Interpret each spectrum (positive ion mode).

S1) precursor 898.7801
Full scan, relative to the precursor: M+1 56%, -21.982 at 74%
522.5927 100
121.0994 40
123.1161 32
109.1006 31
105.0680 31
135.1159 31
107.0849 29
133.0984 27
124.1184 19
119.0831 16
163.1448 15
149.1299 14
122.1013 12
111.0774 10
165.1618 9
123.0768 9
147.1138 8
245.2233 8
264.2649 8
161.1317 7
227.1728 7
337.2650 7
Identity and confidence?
Ion formula C57H104NO6+; adduct and structure open. Class: Glycerolipids. Retention 60 s. Collision energy 69.
Annotated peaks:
- 105.0680: C8H9+
- 107.0849: C8H11+
- 109.1006: C8H13+
- 121.0994: C9H13+
- 123.1161: C9H15+
- 135.1159: C10H15+
- 161.1317: C12H17+
- 165.1618: C12H21+
- 245.2233: C18H29+
- 522.5927: C36H76N+

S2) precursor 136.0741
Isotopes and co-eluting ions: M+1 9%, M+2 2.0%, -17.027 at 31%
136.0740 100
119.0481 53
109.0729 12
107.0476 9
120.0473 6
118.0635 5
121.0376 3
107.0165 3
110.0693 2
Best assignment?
Ion formula C8H10NO+; adduct and structure open. Possibly formed in the source. Retention 397 s. Collision energy 8.
Annotated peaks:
- 107.0476: C7H7O+ (CH3N lost)
- 118.0635: C8H8N+ (H2O lost)
- 119.0481: C8H7O+ (NH3 lost)
- 136.0740: C8H10NO+ (precursor)

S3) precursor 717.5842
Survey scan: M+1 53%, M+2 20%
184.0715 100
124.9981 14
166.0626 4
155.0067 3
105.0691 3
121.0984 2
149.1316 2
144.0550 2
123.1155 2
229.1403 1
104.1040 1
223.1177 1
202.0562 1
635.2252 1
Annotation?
SM 35:1;O2, C40H81N2O6P, [M+H]+; sphingomyelin by its class-specific fragments. Retention 111 s. Collision energy 55.
Annotated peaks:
- 124.9981: C2H6O4P+
- 166.0626: C12H8N+
- 184.0715: C5H15NO4P+

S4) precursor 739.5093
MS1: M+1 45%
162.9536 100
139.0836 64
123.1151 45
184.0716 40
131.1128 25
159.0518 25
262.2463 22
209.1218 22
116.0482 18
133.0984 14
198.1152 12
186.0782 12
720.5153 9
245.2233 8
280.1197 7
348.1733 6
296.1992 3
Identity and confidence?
Lipid SM 34:2;O2 (C39H77N2O6P, [M+K]+); chains and positions are not fixed. This ion alone may not settle the call. Retention 263 s. Collision energy 56.7.
Annotated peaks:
- 116.0482: C8H6N+
- 123.1151: C9H15+
- 162.9536: C2H5KO4P+
- 245.2233: C18H29+

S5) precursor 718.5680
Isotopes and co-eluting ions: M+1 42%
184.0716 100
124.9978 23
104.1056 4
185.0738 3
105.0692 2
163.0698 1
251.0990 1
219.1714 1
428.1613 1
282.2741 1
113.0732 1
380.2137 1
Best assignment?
Level 3: PC O-32:1 | C40H80NO7P | [M+H]+. Retention 78 s. Collision energy 55.
Annotated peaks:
- 104.1056: C5H14NO+
- 124.9978: C2H6O4P+
- 184.0716: C5H15NO4P+

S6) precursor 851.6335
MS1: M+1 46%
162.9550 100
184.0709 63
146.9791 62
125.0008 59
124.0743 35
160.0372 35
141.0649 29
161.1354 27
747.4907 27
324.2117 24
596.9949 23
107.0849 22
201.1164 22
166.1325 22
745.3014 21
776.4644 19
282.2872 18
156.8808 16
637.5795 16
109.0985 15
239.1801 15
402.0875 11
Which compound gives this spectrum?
Lipid SM 42:2;O2 (C47H93N2O6P, [M+K]+); chains and positions are not fixed. This ion alone may not settle the call. Retention 247 s. Collision energy 66.
Annotated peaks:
- 107.0849: C8H11+
- 124.0743: C7H10NO+
- 141.0649: C6H9N2O2+
- 160.0372: C9H6NO2+
- 162.9550: C2H5KO4P+

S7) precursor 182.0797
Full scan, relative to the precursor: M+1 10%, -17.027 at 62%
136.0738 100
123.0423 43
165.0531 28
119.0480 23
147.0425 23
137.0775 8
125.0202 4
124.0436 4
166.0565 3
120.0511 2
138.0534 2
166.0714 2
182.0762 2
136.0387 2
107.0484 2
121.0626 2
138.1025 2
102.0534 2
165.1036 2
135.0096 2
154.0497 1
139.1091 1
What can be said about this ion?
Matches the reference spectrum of Tyrosine. Formula C9H11NO3, ion [M+H]+, structure NC(Cc1ccc(O)cc1)C(=O)O. Retention 397 s. Collision energy 12.1.
Annotated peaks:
- 119.0480: C8H7O+ (CH5NO2 lost)
- 123.0423: C7H7O2+ (C2H5NO lost)
- 136.0738: C8H10NO+ (CH2O2 lost)
- 147.0425: C9H7O2+ (H2O + NH3 lost)
- 165.0531: C9H9O3+ (NH3 lost)

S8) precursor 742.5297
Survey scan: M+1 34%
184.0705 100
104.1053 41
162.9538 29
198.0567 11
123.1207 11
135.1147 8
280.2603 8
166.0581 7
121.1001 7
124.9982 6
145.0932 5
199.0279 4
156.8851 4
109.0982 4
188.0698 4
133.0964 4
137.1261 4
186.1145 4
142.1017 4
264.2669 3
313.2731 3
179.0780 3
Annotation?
Level 4: C41H77NO8P+. Retention 271 s. Collision energy 57.
Annotated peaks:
- 104.1053: C5H14NO+
- 121.1001: C9H13+
- 124.9982: C2H6O4P+
- 135.1147: C10H15+
- 184.0705: C9H12O4+•
- 280.2603: C18H34NO+

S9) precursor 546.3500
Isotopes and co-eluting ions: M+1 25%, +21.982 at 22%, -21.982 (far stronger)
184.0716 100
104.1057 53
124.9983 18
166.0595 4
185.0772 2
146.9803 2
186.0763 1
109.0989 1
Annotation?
Ion formula C26H54NNaO7P+; adduct and structure open. This ion alone may not settle the call. Retention 256 s. Collision energy 41.
Annotated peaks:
- 104.1057: C5H14NO+

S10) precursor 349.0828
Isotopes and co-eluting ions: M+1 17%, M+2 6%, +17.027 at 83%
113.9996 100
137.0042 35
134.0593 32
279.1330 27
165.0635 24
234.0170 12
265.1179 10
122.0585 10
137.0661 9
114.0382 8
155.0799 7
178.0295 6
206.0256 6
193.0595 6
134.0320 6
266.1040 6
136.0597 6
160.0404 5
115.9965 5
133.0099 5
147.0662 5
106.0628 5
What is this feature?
C16H17N2O5S+; most likely C16H16N2O5S as [M+H]+. No structure assigned. Retention 457 s. Collision energy 25.
Annotated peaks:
- 113.9996: C4H4NOS+
- 115.9965: C3H2NO4+
- 122.0585: C7H8NO+
- 133.0099: C8H5S+
- 134.0593: C8H8NO+
- 136.0597: C4H10NO4+
- 137.0042: C7H5OS+
- 155.0799: C7H11N2O2+
- 160.0404: C6H10NO2S+
- 165.0635: C8H9N2O2+
- 178.0295: C9H8NOS+
- 193.0595: C9H9N2O3+
- 206.0256: C10H8NO2S+

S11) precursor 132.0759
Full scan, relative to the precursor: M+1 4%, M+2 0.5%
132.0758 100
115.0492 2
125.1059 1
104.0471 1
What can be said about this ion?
Ion formula C4H10N3O2+; adduct and structure open. Retention 408 s. Collision energy 8.1.
Annotated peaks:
- 115.0492: C4H7N2O2+ (NH3 lost)
- 132.0758: C4H10N3O2+ (precursor)

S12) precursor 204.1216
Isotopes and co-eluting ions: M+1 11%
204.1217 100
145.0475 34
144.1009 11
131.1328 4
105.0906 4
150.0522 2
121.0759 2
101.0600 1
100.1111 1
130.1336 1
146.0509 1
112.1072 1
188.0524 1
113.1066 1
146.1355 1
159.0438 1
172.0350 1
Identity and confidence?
Ion formula C9H18NO4+; adduct and structure open. Retention 351 s. Collision energy 14.
Annotated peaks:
- 105.0906: C5H13O2+ (C4H5NO2 lost)
- 144.1009: C7H14NO2+ (C2H4O2 lost)
- 145.0475: C6H9O4+ (C3H9N lost)
- 204.1217: C9H18NO4+ (precursor)

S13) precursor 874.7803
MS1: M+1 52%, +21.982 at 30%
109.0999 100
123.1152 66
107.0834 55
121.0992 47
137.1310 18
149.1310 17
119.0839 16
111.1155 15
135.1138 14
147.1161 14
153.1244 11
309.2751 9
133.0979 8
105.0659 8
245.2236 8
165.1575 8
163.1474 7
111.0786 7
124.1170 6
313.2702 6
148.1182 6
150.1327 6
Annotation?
C55H104NO6+; most likely C55H100O6 as [M+NH4]+. No structure assigned. Retention 60 s. Collision energy 68.
Annotated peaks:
- 109.0999: C8H13+
- 111.0786: C7H11O+
- 111.1155: C8H15+
- 119.0839: C9H11+
- 121.0992: C9H13+
- 123.1152: C9H15+
- 137.1310: C10H17+
- 147.1161: C11H15+
- 149.1310: C11H17+
- 163.1474: C12H19+
- 245.2236: C18H29+
- 309.2751: C20H37O2+
- 313.2702: C19H37O3+

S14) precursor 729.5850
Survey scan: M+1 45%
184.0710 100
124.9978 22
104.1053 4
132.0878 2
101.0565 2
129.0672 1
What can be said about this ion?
sphingomyelin; SM 36:2;O2; C41H81N2O6P; [M+H]+. Retention 87 s. Collision energy 55.9.
Annotated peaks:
- 104.1053: C5H14NO+
- 184.0710: C5H15NO4P+

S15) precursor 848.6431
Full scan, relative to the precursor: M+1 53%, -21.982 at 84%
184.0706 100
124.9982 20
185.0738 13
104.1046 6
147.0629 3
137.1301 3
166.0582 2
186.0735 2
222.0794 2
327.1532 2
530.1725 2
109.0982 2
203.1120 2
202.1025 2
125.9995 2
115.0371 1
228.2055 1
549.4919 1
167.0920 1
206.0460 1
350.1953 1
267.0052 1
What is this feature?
ether phosphatidylcholine; PC O-42:6; C50H90NO7P; [M+H]+. Retention 138 s. Collision energy 65.
Annotated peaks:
- 124.9982: C2H6O4P+
- 184.0706: C5H15NO4P+

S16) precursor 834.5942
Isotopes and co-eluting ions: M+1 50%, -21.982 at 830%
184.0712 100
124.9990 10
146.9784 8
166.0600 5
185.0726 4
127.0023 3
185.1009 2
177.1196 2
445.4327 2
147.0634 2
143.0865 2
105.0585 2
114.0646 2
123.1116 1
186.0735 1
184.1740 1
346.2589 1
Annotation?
Lipid PC 40:6 (C48H84NO8P, [M+H]+); chains and positions are not fixed. Retention 164 s. Collision energy 64.3.
Annotated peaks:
- 124.9990: C2H6O4P+
- 184.0712: C5H15NO4P+

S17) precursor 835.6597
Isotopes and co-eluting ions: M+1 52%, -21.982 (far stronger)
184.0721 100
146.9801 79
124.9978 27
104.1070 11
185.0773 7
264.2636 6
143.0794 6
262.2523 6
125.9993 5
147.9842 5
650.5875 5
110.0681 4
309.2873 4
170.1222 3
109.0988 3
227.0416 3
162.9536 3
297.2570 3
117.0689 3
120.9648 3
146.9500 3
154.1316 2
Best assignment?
Ion formula C47H93N2NaO6P+; adduct and structure open. This ion alone may not settle the call. Retention 247 s. Collision energy 64.
Annotated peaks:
- 143.0794: C6H11N2O2+
- 146.9801: C2H5NaO4P+
- 264.2636: C16H35NNa+

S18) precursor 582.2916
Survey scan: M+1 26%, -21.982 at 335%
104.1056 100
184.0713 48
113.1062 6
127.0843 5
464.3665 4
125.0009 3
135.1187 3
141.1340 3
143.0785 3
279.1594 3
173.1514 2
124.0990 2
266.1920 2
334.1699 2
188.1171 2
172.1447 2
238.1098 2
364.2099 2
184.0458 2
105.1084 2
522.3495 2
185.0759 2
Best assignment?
Ion formula C28H50KNO7P+; adduct and structure open. This ion alone may not settle the call. Retention 273 s. Collision energy 44.
Annotated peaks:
- 104.1056: C5H14NO+

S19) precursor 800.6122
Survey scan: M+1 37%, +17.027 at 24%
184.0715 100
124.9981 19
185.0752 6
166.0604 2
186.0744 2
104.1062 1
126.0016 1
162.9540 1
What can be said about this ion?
Ion formula C45H87NO8P+; adduct and structure open. Retention 78 s. Collision energy 62.
Annotated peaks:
- 124.9981: C2H6O4P+
- 184.0715: C5H15NO4P+

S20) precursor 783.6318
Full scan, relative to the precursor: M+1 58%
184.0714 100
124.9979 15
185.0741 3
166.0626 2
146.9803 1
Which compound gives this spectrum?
Fragments are those of a sphingomyelin. Mass fits SM 40:3;O2, C45H87N2O6P, as [M+H]+. Only the total of carbons and double bonds is known. Retention 254 s. Collision energy 60.
Annotated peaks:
- 184.0714: C5H15NO4P+

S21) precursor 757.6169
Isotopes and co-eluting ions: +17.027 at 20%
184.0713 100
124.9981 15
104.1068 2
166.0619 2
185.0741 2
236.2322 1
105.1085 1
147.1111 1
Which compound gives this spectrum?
sphingomyelin; SM 38:2;O2; C43H85N2O6P; [M+H]+. Retention 254 s. Collision energy 58.
Annotated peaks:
- 124.9981: C2H6O4P+
- 184.0713: C5H15NO4P+

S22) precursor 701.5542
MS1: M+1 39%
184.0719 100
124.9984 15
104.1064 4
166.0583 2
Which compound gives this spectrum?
Lipid SM 34:2;O2 (C39H77N2O6P, [M+H]+); chains and positions are not fixed. Retention 260 s. Collision energy 54.
Annotated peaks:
- 124.9984: C2H6O4P+
- 184.0719: C5H15NO4P+

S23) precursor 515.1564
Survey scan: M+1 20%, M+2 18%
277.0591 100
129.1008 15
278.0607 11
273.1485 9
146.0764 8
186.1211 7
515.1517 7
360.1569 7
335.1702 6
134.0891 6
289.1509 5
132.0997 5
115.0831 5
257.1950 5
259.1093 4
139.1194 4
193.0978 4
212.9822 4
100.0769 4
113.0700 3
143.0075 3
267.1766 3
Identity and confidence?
Ion formula C16H36KN4O8S2+; adduct and structure open. This ion alone may not settle the call. Retention 439 s. Collision energy 39.
Annotated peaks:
- 129.1008: C6H13N2O+
- 186.1211: C8H16N3O2+
- 257.1950: C12H25N4O2+
- 259.1093: C11H19N2O3S+
- 360.1569: C15H31KNO4S+
- 515.1517: C16H36KN4O8S2+ (precursor)

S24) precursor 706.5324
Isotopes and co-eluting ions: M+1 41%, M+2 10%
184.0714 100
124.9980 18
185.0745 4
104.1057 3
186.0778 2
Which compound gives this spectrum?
Lipid: PC 30:0 (C38H76NO8P, [M+H]+). Sum composition; the individual chains are not resolved. Retention 77 s. Collision energy 54.
Annotated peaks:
- 124.9980: C2H6O4P+
- 184.0714: C5H15NO4P+

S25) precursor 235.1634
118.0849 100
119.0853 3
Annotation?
Ion formula C10H23N2O4+; adduct and structure open. Class: Carboxylic acids and derivatives. Retention 315 s. Collision energy 16.
Annotated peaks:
- 118.0849: C5H12NO2+

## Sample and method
Sample origin: Homo sapiens
Instrument: Agilent 6550 QTOF
This injection: material: follicular fluid; clinical group: unexplained infertility; method: HILIC positive mode; fertility status: UI; sample source: Follicular fluid
Project: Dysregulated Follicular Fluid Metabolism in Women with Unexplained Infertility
